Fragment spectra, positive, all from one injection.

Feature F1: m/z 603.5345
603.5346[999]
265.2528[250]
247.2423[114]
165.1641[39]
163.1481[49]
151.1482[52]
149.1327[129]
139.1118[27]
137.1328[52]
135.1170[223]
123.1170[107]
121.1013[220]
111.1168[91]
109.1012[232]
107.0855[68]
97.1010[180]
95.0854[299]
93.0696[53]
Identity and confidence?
Likely formula C39H72O5 ([M+H-H2O]+, ion C39H71O4+). Class: Glycerolipids. tR 26.0 min.
Peak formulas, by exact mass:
  603.5346 precursor
  265.2528 C18H33O+
  247.2423 C18H31+
  165.1641 C12H21+
  163.1481 C12H19+
  151.1482 C11H19+
  149.1327 C11H17+
  139.1118 C9H15O+
  137.1328 C10H17+
  135.1170 C10H15+
  123.1170 C9H15+
  121.1013 C9H13+
  111.1168 C8H15+
  109.1012 C8H13+
  107.0855 C8H11+
  97.1010 C7H13+
  95.0854 C7H11+
  93.0696 C7H9+

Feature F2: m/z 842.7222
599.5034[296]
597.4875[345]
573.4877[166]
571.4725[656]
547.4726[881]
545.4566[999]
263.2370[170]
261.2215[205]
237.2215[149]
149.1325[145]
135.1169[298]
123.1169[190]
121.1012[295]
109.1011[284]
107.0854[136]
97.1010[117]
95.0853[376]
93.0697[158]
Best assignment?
Level 3: TG 50:5 | C53H92O6 | [M+NH4]+. Only the total of carbons and double bonds is known. tR 26.1 min.
Peak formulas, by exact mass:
  599.5034 C39H67O4+
  597.4875 C39H65O4+
  573.4877 C37H65O4+
  571.4725 C37H63O4+
  547.4726 C35H63O4+
  545.4566 C35H61O4+
  263.2370 C18H31O+
  261.2215 C18H29O+
  237.2215 C16H29O+
  149.1325 C11H17+
  135.1169 C10H15+
  123.1169 C9H15+
  121.1012 C9H13+
  109.1011 C8H13+
  107.0854 C8H11+
  97.1010 C7H13+
  95.0853 C7H11+
  93.0697 C7H9+

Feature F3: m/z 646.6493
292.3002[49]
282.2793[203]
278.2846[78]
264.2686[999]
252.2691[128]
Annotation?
[M+H-H2O]+ of Cer 18:1;O2/25:0, C43H85NO3 (rule-based lipid annotation). tR 25.5 min.
Peak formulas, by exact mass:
  292.3002 C20H38N+
  282.2793 C18H36NO+
  278.2846 C19H36N+
  264.2686 C18H34N+
  252.2691 C17H34N+

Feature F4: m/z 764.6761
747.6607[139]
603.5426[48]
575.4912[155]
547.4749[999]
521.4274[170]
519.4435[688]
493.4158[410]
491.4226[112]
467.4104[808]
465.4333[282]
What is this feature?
[M+NH4]+ of TG 44:2, C47H86O6 (rule-based lipid annotation). tR 25.8 min.
Peak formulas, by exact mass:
  575.4912 C36H65NO4+•
  467.4104 C29H55O4+

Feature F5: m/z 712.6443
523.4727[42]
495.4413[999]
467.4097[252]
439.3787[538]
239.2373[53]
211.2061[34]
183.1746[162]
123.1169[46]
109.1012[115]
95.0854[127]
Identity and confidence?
Lipid: TG 40:0 (C43H82O6, [M+NH4]+). Only the total of carbons and double bonds is known. tR 25.8 min.
Peak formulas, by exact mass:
  523.4727 C33H63O4+ (C10H23NO2 lost)
  495.4413 C31H59O4+
  467.4097 C29H55O4+
  439.3787 C27H51O4+
  239.2373 C16H31O+
  183.1746 C12H23O+
  123.1169 C9H15+
  109.1012 C8H13+
  95.0854 C7H11+

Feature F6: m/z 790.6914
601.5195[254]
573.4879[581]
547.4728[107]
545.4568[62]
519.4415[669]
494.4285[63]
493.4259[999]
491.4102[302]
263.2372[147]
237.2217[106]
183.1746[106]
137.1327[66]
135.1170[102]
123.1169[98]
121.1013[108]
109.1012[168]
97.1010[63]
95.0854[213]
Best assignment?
[M+NH4]+ of TG 46:3, C49H88O6 (rule-based lipid annotation). tR 25.9 min.
Peak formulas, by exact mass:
  601.5195 C39H69O4+ (C10H23NO2 lost)
  573.4879 C37H65O4+
  547.4728 C35H63O4+
  545.4568 C35H61O4+
  519.4415 C33H59O4+
  493.4259 C31H57O4+
  491.4102 C31H55O4+
  263.2372 C18H31O+
  237.2217 C16H29O+
  183.1746 C12H23O+
  137.1327 C10H17+
  135.1170 C10H15+
  123.1169 C9H15+
  121.1013 C9H13+
  109.1012 C8H13+
  97.1010 C7H13+
  95.0854 C7H11+

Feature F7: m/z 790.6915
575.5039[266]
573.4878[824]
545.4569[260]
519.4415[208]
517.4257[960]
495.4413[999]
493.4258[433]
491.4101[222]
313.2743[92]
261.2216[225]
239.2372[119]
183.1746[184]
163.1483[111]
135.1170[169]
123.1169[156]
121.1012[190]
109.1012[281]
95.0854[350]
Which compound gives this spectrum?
triacylglycerol; TG 46:3; C49H88O6; [M+NH4]+. tR 26.1 min.
Peak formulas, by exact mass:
  575.5039 C37H67O4+
  573.4878 C37H65O4+
  545.4569 C35H61O4+
  519.4415 C33H59O4+
  517.4257 C33H57O4+
  495.4413 C31H59O4+
  493.4258 C31H57O4+
  491.4101 C31H55O4+
  313.2743 C19H37O3+
  261.2216 C18H29O+
  239.2372 C16H31O+
  183.1746 C12H23O+
  163.1483 C12H19+
  135.1170 C10H15+
  123.1169 C9H15+
  121.1012 C9H13+
  109.1012 C8H13+
  95.0854 C7H11+

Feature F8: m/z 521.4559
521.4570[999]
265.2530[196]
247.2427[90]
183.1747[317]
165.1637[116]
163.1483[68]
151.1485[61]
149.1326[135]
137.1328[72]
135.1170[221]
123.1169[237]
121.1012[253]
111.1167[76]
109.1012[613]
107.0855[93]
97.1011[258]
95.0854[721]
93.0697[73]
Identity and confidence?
The ion is C33H61O4+. Class: Glycerolipids. tR 25.9 min.
Peak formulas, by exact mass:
  521.4570 precursor
  265.2530 C18H33O+
  247.2427 C18H31+
  183.1747 C12H23O+
  165.1637 C12H21+
  163.1483 C12H19+
  151.1485 C11H19+
  149.1326 C11H17+
  137.1328 C10H17+
  135.1170 C10H15+
  123.1169 C9H15+
  121.1012 C9H13+
  111.1167 C8H15+
  109.1012 C8H13+
  107.0855 C8H11+
  97.1011 C7H13+
  95.0854 C7H11+
  93.0697 C7H9+

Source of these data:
Sample origin: Homo sapiens
MS platform: LTQ Velos ETD
Sample: material: blood plasma; method: LC-MS/MS lipidomics positive mode; clinical group: undiagnosed disease network participant (proband or relative)
Title: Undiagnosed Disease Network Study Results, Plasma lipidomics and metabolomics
